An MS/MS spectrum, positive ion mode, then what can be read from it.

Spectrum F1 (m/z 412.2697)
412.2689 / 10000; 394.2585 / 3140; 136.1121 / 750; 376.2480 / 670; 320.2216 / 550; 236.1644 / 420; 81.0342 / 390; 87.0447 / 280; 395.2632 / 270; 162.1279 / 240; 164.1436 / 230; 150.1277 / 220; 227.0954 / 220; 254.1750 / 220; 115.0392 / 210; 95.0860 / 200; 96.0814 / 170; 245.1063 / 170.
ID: Ion C22H38NO6+, likely [M+H]+ of C22H37NO6; structure open. Estimated probability 0.95. Collision energy 27.5.
Peak assignments: 412.2689 C22H38NO6+ precursor | 394.2585 C22H36NO5+ (H2O lost) | 376.2480 C22H34NO4+ (2 H2O lost) | 320.2216 C19H30NO3+ (C3H8O3 lost) | 254.1750 C14H24NO3+ (C8H14O3 lost) | 236.1644 C14H22NO2+ (C8H16O4 lost) | 164.1436 C11H18N+ | 162.1279 C11H16N+ | 150.1277 C10H16N+ | 136.1121 C9H14N+ | 115.0392 C5H7O3+ | 96.0814 C6H10N+ | 95.0860 C7H11+ | 87.0447 C4H7O2+ | 81.0342 C5H5O+

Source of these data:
Study organism: Stemona japonica
Instrument: Q Exactive
Project: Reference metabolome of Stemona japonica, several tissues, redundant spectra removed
